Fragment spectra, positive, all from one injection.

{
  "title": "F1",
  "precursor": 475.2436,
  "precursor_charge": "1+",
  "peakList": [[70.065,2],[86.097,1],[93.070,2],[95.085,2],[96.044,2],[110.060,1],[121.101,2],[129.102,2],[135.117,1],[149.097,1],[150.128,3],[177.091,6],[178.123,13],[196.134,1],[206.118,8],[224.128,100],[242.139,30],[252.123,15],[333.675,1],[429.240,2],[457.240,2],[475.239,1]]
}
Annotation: Ion formula probably C25H35N2O7+. Estimated probability 0.86. RT = 4.1 min.
Annotated peaks: 475.239 precursor; 252.123 C13H18NO4+; 242.139 C12H20NO4+; 224.128 C12H18NO3+; 206.118 C12H16NO2+; 178.123 C11H16NO+; 177.091 C11H13O2+

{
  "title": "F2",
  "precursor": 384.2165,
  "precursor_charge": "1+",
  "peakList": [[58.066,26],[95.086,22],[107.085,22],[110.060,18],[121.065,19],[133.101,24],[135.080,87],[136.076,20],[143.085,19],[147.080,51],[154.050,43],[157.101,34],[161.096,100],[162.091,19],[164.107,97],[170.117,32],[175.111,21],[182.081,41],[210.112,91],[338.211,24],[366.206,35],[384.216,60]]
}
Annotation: Ion formula C23H30NO4+; adduct and structure open. Estimated probability 0.99. RT = 5.2 min.
Annotated peaks: 384.216 precursor; 366.206 C23H28NO3+; 338.211 C22H28NO2+; 210.112 C11H16NO3+; 182.081 C9H12NO3+; 175.111 C12H15O+; 170.117 C9H16NO2+; 164.107 C10H14NO+; 162.091 C10H12NO+; 161.096 C11H13O+; 157.101 C12H13+; 154.050 C7H8NO3+; 147.080 C10H11O+; 143.085 C11H11+; 136.076 C8H10NO+; 135.080 C9H11O+; 121.065 C8H9O+; 110.060 C6H8NO+; 107.085 C8H11+; 95.086 C7H11+; 58.066 C3H8N+

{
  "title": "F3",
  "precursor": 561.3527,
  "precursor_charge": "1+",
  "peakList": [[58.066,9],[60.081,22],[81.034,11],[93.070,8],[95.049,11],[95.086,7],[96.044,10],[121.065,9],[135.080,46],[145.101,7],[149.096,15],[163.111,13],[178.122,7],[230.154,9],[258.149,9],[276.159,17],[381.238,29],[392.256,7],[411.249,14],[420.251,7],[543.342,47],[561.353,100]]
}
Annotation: Ion formula probably C31H49N2O7+. Estimated probability 0.78. RT = 4.8 min.
Annotated peaks: 561.353 precursor; 543.342 C31H47N2O6+; 420.251 C24H36O6+•; 411.249 C21H35N2O6+; 392.256 C23H36O5+•; 381.238 C20H33N2O5+; 276.159 C16H22NO3+; 258.149 C16H20NO2+; 230.154 C15H20NO+; 178.122 C11H16NO+; 163.111 C11H15O+; 149.096 C10H13O+; 145.101 C11H13+; 135.080 C9H11O+; 121.065 C8H9O+; 96.044 C5H6NO+; 95.086 C7H11+; 95.049 C6H7O+; 93.070 C7H9+; 81.034 C5H5O+; 60.081 C3H10N+; 58.066 C3H8N+

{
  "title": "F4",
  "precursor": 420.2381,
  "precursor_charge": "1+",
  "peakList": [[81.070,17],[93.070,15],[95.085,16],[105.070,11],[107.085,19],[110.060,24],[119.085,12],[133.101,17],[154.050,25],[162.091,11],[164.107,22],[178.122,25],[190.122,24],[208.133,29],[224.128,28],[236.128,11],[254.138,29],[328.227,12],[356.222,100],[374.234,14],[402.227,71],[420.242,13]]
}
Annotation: C23H34NO6+; most likely C23H33NO6 as [M+H]+. No structure assigned. Estimated probability 0.80. RT = 3.9 min.
Annotated peaks: 420.242 precursor; 402.227 C23H32NO5+; 374.234 C22H32NO4+; 356.222 C22H30NO3+; 328.227 C21H30NO2+; 254.138 C13H20NO4+; 236.128 C13H18NO3+; 224.128 C12H18NO3+; 208.133 C12H18NO2+; 190.122 C12H16NO+; 178.122 C11H16NO+; 164.107 C10H14NO+; 162.091 C10H12NO+; 154.050 C7H8NO3+; 119.085 C9H11+; 110.060 C6H8NO+; 107.085 C8H11+; 105.070 C8H9+; 95.085 C7H11+; 93.070 C7H9+; 81.070 C6H9+

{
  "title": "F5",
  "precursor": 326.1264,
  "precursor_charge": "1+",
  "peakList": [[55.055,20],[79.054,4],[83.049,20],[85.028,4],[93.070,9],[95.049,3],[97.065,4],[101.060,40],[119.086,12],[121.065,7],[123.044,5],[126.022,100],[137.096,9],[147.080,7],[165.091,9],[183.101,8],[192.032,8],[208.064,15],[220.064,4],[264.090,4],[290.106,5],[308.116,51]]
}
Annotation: Ion formula C12H24NO7S+; adduct and structure open. Estimated probability 0.93. RT = 4.6 min.
Annotated peaks: 308.116 C12H22NO6S+; 290.106 C12H20NO5S+; 208.064 C7H14NO4S+; 192.032 C6H10NO4S+; 183.101 C10H15O3+; 165.091 C10H13O2+; 147.080 C10H11O+; 137.096 C9H13O+; 126.022 C2H8NO3S+; 123.044 C7H7O2+; 121.065 C8H9O+; 119.086 C9H11+; 101.060 C5H9O2+; 93.070 C7H9+; 85.028 C4H5O2+; 83.049 C5H7O+; 55.055 C4H7+

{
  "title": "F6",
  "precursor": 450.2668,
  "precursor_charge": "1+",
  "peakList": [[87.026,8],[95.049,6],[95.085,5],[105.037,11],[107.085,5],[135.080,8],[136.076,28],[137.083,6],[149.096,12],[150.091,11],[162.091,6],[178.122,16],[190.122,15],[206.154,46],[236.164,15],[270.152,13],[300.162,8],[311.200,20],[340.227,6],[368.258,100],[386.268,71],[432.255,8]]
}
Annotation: Ion formula probably C25H40NO4S+. Estimated probability 0.76. RT = 5.2 min.
Annotated peaks: 386.268 C24H36NO3+; 368.258 C24H34NO2+; 340.227 C22H30NO2+; 311.200 C21H27O2+; 300.162 C15H26NO3S+; 270.152 C14H24NO2S+; 236.164 C14H22NO2+; 206.154 C13H20NO+; 190.122 C12H16NO+; 178.122 C11H16NO+; 162.091 C10H12NO+; 150.091 C9H12NO+; 149.096 C10H13O+; 136.076 C8H10NO+; 135.080 C9H11O+; 107.085 C8H11+; 105.037 C4H9OS+; 95.085 C7H11+; 95.049 C6H7O+; 87.026 C4H7S+

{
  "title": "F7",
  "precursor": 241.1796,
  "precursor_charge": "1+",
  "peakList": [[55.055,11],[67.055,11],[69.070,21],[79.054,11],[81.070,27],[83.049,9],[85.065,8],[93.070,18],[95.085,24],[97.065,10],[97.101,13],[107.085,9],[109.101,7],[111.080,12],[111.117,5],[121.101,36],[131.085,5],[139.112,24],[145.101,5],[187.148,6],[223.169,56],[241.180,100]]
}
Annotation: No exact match. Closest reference: FA 18:1;O2 ([M+H-H2O]+ 297.2424), shifted by -56.0626 (-C4H8). (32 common, 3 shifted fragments) Ion formula C14H25O3+. The link is tentative. RT = 4.1 min.
Annotated peaks: 241.180 precursor; 223.169 C14H23O2+; 145.101 C11H13+; 139.112 C9H15O+; 131.085 C10H11+; 111.117 C8H15+; 111.080 C7H11O+; 109.101 C8H13+; 107.085 C8H11+; 97.101 C7H13+; 97.065 C6H9O+; 95.085 C7H11+; 93.070 C7H9+; 85.065 C5H9O+; 83.049 C5H7O+; 81.070 C6H9+; 79.054 C6H7+; 69.070 C5H9+; 67.055 C5H7+; 55.055 C4H7+

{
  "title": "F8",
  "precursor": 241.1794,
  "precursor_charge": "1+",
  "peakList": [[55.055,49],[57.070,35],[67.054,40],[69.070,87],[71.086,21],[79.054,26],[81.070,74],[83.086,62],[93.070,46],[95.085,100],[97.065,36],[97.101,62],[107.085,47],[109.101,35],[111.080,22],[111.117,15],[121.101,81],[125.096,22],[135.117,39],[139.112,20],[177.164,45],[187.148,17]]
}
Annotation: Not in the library, but it fragments like FA 18:2;O offset by -56.0626 = -C4H8. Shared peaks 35, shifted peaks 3. So [M+H]+ of C14H24O3. Likely change: C4H8 fewer (shorter chain). The formula is firmer than the structure. RT = 5.3 min.
Annotated peaks: 187.148 C14H19+; 139.112 C9H15O+; 125.096 C8H13O+; 111.117 C8H15+; 111.080 C7H11O+; 109.101 C8H13+; 107.085 C8H11+; 97.101 C7H13+; 97.065 C6H9O+; 95.085 C7H11+; 93.070 C7H9+; 83.086 C6H11+; 81.070 C6H9+; 79.054 C6H7+; 71.086 C5H11+; 69.070 C5H9+; 67.054 C5H7+; 57.070 C4H9+; 55.055 C4H7+

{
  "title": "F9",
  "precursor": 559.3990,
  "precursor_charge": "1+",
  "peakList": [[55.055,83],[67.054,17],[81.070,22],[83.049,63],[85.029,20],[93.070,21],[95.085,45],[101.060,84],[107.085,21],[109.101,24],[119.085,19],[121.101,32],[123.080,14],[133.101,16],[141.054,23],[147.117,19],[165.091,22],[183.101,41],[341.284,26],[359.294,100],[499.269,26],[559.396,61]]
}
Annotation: Ion formula C34H55O6+; adduct and structure open. Estimated probability 0.93. RT = 5.3 min.
Annotated peaks: 559.396 precursor; 359.294 C24H39O2+; 341.284 C24H37O+; 183.101 C10H15O3+; 165.091 C10H13O2+; 147.117 C11H15+; 141.054 C7H9O3+; 123.080 C8H11O+; 119.085 C9H11+; 109.101 C8H13+; 107.085 C8H11+; 101.060 C5H9O2+; 95.085 C7H11+; 93.070 C7H9+; 85.029 C4H5O2+; 83.049 C5H7O+; 81.070 C6H9+; 67.054 C5H7+; 55.055 C4H7+

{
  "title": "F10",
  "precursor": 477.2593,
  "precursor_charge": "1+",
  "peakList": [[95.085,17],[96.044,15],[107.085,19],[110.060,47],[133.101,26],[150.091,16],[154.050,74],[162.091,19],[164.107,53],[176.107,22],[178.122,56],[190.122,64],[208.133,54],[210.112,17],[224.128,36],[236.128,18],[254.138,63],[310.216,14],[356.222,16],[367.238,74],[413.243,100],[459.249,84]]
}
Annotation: C25H37N2O7+; most likely C25H36N2O7 as [M+H]+. No structure assigned. Estimated probability 0.85. RT = 4.0 min.
Annotated peaks: 459.249 C25H35N2O6+; 413.243 C24H33N2O4+; 367.238 C23H31N2O2+; 356.222 C22H30NO3+; 310.216 C21H28NO+; 254.138 C13H20NO4+; 236.128 C13H18NO3+; 224.128 C12H18NO3+; 210.112 C11H16NO3+; 208.133 C12H18NO2+; 190.122 C12H16NO+; 178.122 C11H16NO+; 176.107 C11H14NO+; 164.107 C10H14NO+; 162.091 C10H12NO+; 154.050 C7H8NO3+; 150.091 C9H12NO+; 110.060 C6H8NO+; 107.085 C8H11+; 96.044 C5H6NO+; 95.085 C7H11+

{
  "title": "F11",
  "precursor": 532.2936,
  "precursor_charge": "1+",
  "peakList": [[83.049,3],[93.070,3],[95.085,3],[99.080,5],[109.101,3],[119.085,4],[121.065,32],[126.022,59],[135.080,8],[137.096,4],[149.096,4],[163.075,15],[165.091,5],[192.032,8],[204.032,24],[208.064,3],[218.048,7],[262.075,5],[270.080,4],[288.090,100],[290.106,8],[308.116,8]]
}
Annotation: Ion formula C26H46NO8S+; adduct and structure open. Estimated probability 0.94. RT = 4.8 min.
Annotated peaks: 308.116 C12H22NO6S+; 290.106 C12H20NO5S+; 288.090 C12H18NO5S+; 270.080 C12H16NO4S+; 262.075 C10H16NO5S+; 218.048 C8H12NO4S+; 204.032 C7H10NO4S+; 192.032 C6H10NO4S+; 165.091 C10H13O2+; 163.075 C10H11O2+; 135.080 C9H11O+; 126.022 C2H8NO3S+; 121.065 C8H9O+; 99.080 C6H11O+

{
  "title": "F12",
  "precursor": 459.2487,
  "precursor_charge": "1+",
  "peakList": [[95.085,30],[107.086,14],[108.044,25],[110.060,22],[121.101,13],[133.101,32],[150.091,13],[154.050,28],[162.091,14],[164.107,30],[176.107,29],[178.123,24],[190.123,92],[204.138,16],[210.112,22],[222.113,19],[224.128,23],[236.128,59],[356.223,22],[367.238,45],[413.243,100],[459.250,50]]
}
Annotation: C25H35N2O6+; most likely C25H34N2O6 as [M+H]+. No structure assigned. Likely class: Prenol lipids. Estimated probability 0.82. RT = 4.1 min.
Annotated peaks: 459.250 precursor; 413.243 C24H33N2O4+; 367.238 C23H31N2O2+; 356.223 C22H30NO3+; 236.128 C13H18NO3+; 224.128 C12H18NO3+; 222.113 C12H16NO3+; 210.112 C11H16NO3+; 204.138 C13H18NO+; 190.123 C12H16NO+; 178.123 C11H16NO+; 176.107 C11H14NO+; 164.107 C10H14NO+; 162.091 C10H12NO+; 154.050 C7H8NO3+; 150.091 C9H12NO+; 110.060 C6H8NO+; 108.044 C6H6NO+; 107.086 C8H11+; 95.085 C7H11+

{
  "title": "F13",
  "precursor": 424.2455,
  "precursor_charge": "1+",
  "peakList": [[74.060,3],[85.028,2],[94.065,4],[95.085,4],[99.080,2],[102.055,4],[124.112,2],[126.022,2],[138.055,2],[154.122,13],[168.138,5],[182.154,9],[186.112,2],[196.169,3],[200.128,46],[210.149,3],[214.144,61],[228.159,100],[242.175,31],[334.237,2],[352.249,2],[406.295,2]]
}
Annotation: Ion formula C24H35NNaO4+; adduct and structure open. This ion alone may not settle the call. Estimated probability 0.93. RT = 4.8 min.
Annotated peaks: 242.175 C13H24NO3+; 228.159 C12H22NO3+; 214.144 C11H20NO3+; 200.128 C10H18NO3+; 182.154 C11H20NO+; 168.138 C10H18NO+; 154.122 C9H16NO+; 102.055 C4H8NO2+

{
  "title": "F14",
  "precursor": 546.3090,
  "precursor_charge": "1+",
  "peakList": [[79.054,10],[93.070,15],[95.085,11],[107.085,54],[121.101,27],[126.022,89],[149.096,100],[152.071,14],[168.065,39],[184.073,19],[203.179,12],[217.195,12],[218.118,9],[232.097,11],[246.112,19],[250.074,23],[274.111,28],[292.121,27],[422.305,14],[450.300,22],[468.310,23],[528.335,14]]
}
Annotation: Ion formula C27H48NO8S+; adduct and structure open. Estimated probability 0.98. RT = 4.9 min.
Annotated peaks: 292.121 C12H22NO5S+; 274.111 C12H20NO4S+; 250.074 C9H16NO5S+; 246.112 C14H16NO3+; 232.097 C13H14NO3+; 218.118 C13H16NO2+; 217.195 C16H25+; 203.179 C15H23+; 184.073 C9H12O4+•; 168.065 C8H10NO3+; 152.071 C8H10NO2+; 149.096 C10H13O+; 126.022 C2H8NO3S+; 107.085 C8H11+; 95.085 C7H11+; 93.070 C7H9+; 79.054 C6H7+

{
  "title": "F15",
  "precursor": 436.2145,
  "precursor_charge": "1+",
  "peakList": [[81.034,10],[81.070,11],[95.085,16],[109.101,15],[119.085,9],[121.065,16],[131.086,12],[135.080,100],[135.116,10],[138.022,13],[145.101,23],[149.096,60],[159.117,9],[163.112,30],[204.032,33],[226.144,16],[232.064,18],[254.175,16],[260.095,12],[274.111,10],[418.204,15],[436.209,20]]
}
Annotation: Ion formula probably C23H34NO5S+. Estimated probability 0.73. RT = 4.7 min.
Annotated peaks: 418.204 C23H32NO4S+; 274.111 C12H20NO4S+; 260.095 C11H18NO4S+; 254.175 C14H24NO3+; 232.064 C9H14NO4S+; 226.144 C12H20NO3+; 204.032 C7H10NO4S+; 163.112 C11H15O+; 159.117 C12H15+; 149.096 C10H13O+; 145.101 C11H13+; 138.022 C3H8NO3S+; 135.080 C9H11O+; 131.086 C10H11+; 121.065 C8H9O+; 119.085 C9H11+; 109.101 C8H13+; 95.085 C7H11+; 81.070 C6H9+; 81.034 C5H5O+

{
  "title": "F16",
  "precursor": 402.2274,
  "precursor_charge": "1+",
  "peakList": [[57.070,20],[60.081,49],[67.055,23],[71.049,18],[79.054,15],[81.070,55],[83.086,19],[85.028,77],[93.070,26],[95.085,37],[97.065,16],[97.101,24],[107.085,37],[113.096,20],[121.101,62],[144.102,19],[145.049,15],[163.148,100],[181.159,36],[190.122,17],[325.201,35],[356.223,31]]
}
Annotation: Ion formula probably C23H32NO5+. Estimated probability 0.82. RT = 4.5 min.
Annotated peaks: 356.223 C22H30NO3+; 325.201 C18H29O5+; 190.122 C12H16NO+; 181.159 C12H21O+; 163.148 C12H19+; 145.049 C6H9O4+; 144.102 C7H14NO2+; 113.096 C7H13O+; 107.085 C8H11+; 97.101 C7H13+; 97.065 C6H9O+; 95.085 C7H11+; 93.070 C7H9+; 85.028 C4H5O2+; 83.086 C6H11+; 81.070 C6H9+; 79.054 C6H7+; 71.049 C4H7O+; 67.055 C5H7+; 60.081 C3H10N+; 57.070 C4H9+

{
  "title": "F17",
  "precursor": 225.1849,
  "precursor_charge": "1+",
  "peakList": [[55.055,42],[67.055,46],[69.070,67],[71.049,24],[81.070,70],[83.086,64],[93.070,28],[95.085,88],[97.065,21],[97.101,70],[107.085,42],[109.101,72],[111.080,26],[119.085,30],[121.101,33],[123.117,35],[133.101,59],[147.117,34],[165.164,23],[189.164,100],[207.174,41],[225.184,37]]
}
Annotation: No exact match. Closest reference: 16-hydroxypalmitic acid, O=C(O)CCCCCCCCCCCCCCCO ([M+H-H2O]+ 255.2319), shifted by -30.0470 (-C2H6). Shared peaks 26, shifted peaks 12. That gives C14H25O2+. The link is tentative. RT = 4.1 min.
Annotated peaks: 225.184 precursor; 207.174 C14H23O+; 189.164 C14H21+; 165.164 C12H21+; 147.117 C11H15+; 119.085 C9H11+; 111.080 C7H11O+; 109.101 C8H13+; 107.085 C8H11+; 97.101 C7H13+; 97.065 C6H9O+; 95.085 C7H11+; 93.070 C7H9+; 83.086 C6H11+; 81.070 C6H9+; 71.049 C4H7O+; 69.070 C5H9+; 67.055 C5H7+; 55.055 C4H7+

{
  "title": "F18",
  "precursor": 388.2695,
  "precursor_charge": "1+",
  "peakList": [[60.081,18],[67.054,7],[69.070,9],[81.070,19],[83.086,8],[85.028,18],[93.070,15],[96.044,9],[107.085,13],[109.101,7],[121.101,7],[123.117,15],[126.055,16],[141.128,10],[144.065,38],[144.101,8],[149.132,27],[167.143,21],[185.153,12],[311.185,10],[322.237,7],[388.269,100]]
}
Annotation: CAR 13:1;O2, C20H37NO6, [M+H]+; acylcarnitine by its class-specific fragments. RT = 4.2 min.
Annotated peaks: 388.269 precursor; 322.237 C19H32NO3+; 311.185 C17H27O5+; 185.153 C11H21O2+; 167.143 C11H19O+; 149.132 C11H17+; 144.101 C7H14NO2+; 144.065 C6H10NO3+; 141.128 C9H17O+; 126.055 C6H8NO2+; 109.101 C8H13+; 107.085 C8H11+; 96.044 C5H6NO+; 93.070 C7H9+; 85.028 C4H5O2+; 83.086 C6H11+; 81.070 C6H9+; 69.070 C5H9+; 67.054 C5H7+; 60.081 C3H10N+

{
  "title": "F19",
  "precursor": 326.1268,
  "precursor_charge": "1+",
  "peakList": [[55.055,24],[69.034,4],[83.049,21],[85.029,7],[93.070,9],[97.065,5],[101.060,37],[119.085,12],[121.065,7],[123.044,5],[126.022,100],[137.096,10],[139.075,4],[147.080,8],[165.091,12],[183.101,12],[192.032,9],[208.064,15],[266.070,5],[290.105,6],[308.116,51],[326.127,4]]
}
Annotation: Ion formula C12H24NO7S+; adduct and structure open. Estimated probability 0.93. RT = 4.2 min.
Annotated peaks: 326.127 precursor; 308.116 C12H22NO6S+; 290.105 C12H20NO5S+; 266.070 C9H16NO6S+; 208.064 C7H14NO4S+; 192.032 C6H10NO4S+; 183.101 C10H15O3+; 165.091 C10H13O2+; 147.080 C10H11O+; 139.075 C8H11O2+; 137.096 C9H13O+; 126.022 C2H8NO3S+; 123.044 C7H7O2+; 121.065 C8H9O+; 119.085 C9H11+; 101.060 C5H9O2+; 97.065 C6H9O+; 93.070 C7H9+; 85.029 C4H5O2+; 83.049 C5H7O+; 55.055 C4H7+

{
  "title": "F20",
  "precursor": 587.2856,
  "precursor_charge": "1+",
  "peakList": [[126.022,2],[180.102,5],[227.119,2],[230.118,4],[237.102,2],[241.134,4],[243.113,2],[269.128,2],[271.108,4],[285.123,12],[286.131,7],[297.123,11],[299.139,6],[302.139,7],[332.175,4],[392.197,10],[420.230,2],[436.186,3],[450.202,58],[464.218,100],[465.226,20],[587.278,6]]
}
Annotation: C33H39N4O6+; most likely C33H38N4O6 as [M+H]+. No structure assigned. Estimated probability 0.96. RT = 4.6 min.
Candidates for C33H38N4O6 [M+H]+, with the chance of each: C=CC1=C(C)C(Cc2[nH]c(C=c3[nH]c(=CC4=NC(=O)C(C)C4=CC)c(C)c3CCC(=O)O)c(CCC(=O)O)c2C)NC1=O: 30%; something else: 70%
Annotated peaks: 465.226 C28H33O6+; 464.218 C26H30N3O5+; 450.202 C25H28N3O5+; 392.197 C23H26N3O3+; 332.175 C21H22N3O+; 302.139 C17H20NO4+; 299.139 C17H19N2O3+; 297.123 C17H17N2O3+; 285.123 C16H17N2O3+; 241.134 C15H17N2O+; 180.102 C10H14NO2+

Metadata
Source given for the study: environmental samples
MS platform: Q Exactive
Method: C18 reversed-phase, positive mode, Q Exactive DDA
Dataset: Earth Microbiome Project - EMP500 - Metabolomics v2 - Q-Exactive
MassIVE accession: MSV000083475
